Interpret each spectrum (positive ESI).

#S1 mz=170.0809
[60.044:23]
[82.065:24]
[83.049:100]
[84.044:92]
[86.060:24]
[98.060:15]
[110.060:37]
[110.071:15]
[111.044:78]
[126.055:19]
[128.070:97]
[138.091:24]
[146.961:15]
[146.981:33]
Ion formula C8H12NO3+; adduct and structure open. Possibly formed in the source. RT = 2.1 min.
Assigned peaks: m/z 60.044 C2H6NO+; m/z 82.065 C5H8N+; m/z 83.049 C5H7O+; m/z 84.044 C4H6NO+; m/z 86.060 C4H8NO+; m/z 98.060 C5H8NO+; m/z 110.060 C6H8NO+; m/z 111.044 C6H7O2+; m/z 126.055 C6H8NO2+; m/z 128.070 C6H10NO2+

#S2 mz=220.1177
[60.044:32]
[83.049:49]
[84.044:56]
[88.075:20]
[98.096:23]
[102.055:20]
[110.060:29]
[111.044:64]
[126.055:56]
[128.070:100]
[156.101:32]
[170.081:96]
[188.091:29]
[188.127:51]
Likely formula C9H17NO5 ([M+H]+, ion C9H18NO5+). Likely class: Organooxygen compounds. RT = 2.1 min.
Assigned peaks: m/z 60.044 C2H6NO+; m/z 83.049 C5H7O+; m/z 84.044 C4H6NO+; m/z 88.075 C4H10NO+; m/z 98.096 C6H12N+; m/z 102.055 C4H8NO2+; m/z 110.060 C6H8NO+; m/z 111.044 C6H7O2+; m/z 126.055 C6H8NO2+; m/z 128.070 C6H10NO2+; m/z 156.101 C8H14NO2+; m/z 170.081 C8H12NO3+; m/z 188.091 C8H14NO4+

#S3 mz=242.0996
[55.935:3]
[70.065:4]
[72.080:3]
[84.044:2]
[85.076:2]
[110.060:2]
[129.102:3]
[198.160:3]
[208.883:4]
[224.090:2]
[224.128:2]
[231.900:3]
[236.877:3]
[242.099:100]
Likely formula C9H17NO5 ([M+Na]+, ion C9H17NNaO5+). Another ion of the same compound would help confirm this. RT = 2.1 min.
Assigned peaks: m/z 70.065 C4H8N+; m/z 72.080 C4H10N+; m/z 84.044 C4H6NO+; m/z 110.060 C6H8NO+; m/z 242.099 C9H17NNaO5+ precursor

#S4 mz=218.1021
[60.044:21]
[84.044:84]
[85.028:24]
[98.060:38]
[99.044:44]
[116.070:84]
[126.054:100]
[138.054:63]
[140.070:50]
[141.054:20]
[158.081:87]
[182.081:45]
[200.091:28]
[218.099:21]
Ion formula C9H16NO5+; adduct and structure open. Possibly formed in the source. RT = 2.1 min.
Assigned peaks: m/z 60.044 C2H6NO+; m/z 84.044 C4H6NO+; m/z 85.028 C4H5O2+; m/z 98.060 C5H8NO+; m/z 99.044 C5H7O2+; m/z 116.070 C5H10NO2+; m/z 126.054 C6H8NO2+; m/z 138.054 C7H8NO2+; m/z 140.070 C7H10NO2+; m/z 141.054 C7H9O3+; m/z 158.081 C7H12NO3+; m/z 182.081 C9H12NO3+; m/z 200.091 C9H14NO4+; m/z 218.099 C9H16NO5+ precursor

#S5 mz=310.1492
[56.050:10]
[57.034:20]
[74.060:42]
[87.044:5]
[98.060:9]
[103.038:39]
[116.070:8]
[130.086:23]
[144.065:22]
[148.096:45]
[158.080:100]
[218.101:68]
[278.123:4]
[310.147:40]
Ion formula C12H24NO8+; adduct and structure open. RT = 2.2 min.
Assigned peaks: m/z 56.050 C3H6N+; m/z 57.034 C3H5O+; m/z 74.060 C3H8NO+; m/z 87.044 C4H7O2+; m/z 98.060 C5H8NO+; m/z 103.038 C4H7O3+; m/z 116.070 C5H10NO2+; m/z 130.086 C6H12NO2+; m/z 144.065 C6H10NO3+; m/z 148.096 C6H14NO3+; m/z 158.080 C7H12NO3+; m/z 218.101 C9H16NO5+; m/z 278.123 C11H20NO7+; m/z 310.147 C12H24NO8+ precursor

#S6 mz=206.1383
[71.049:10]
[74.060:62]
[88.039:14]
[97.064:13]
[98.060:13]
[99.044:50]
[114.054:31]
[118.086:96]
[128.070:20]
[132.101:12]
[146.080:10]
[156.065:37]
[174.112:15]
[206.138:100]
Tentative composition C9H20NO4+. RT = 2.2 min.
Assigned peaks: m/z 71.049 C4H7O+; m/z 74.060 C3H8NO+; m/z 88.039 C3H6NO2+; m/z 97.064 C6H9O+; m/z 98.060 C5H8NO+; m/z 99.044 C5H7O2+; m/z 118.086 C5H12NO2+; m/z 128.070 C6H10NO2+; m/z 132.101 C6H14NO2+; m/z 146.080 C6H12NO3+; m/z 174.112 C8H16NO3+; m/z 206.138 C9H20NO4+ precursor

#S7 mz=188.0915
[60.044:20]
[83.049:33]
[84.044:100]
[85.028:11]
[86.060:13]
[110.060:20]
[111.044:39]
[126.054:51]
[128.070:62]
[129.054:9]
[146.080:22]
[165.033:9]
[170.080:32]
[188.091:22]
Ion formula C8H14NO4+; adduct and structure open. Possibly formed in the source. RT = 2.2 min.
Assigned peaks: m/z 60.044 C2H6NO+; m/z 83.049 C5H7O+; m/z 84.044 C4H6NO+; m/z 85.028 C4H5O2+; m/z 86.060 C4H8NO+; m/z 110.060 C6H8NO+; m/z 111.044 C6H7O2+; m/z 126.054 C6H8NO2+; m/z 128.070 C6H10NO2+; m/z 129.054 C6H9O3+; m/z 146.080 C6H12NO3+; m/z 170.080 C8H12NO3+; m/z 188.091 C8H14NO4+ precursor

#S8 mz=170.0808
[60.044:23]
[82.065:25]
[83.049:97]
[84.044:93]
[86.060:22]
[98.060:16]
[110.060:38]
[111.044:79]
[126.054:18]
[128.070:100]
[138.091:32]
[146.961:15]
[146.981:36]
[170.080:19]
Ion formula C8H12NO3+; adduct and structure open. Possibly formed in the source. RT = 2.2 min.
Assigned peaks: m/z 60.044 C2H6NO+; m/z 82.065 C5H8N+; m/z 83.049 C5H7O+; m/z 84.044 C4H6NO+; m/z 86.060 C4H8NO+; m/z 98.060 C5H8NO+; m/z 110.060 C6H8NO+; m/z 111.044 C6H7O2+; m/z 126.054 C6H8NO2+; m/z 128.070 C6H10NO2+; m/z 170.080 C8H12NO3+ precursor

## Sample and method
Source given for the study: environmental samples
Sample: extract: PPL solid-phase extraction; method: laboratory 16; material: algae extract 45% in marine DOM
Title: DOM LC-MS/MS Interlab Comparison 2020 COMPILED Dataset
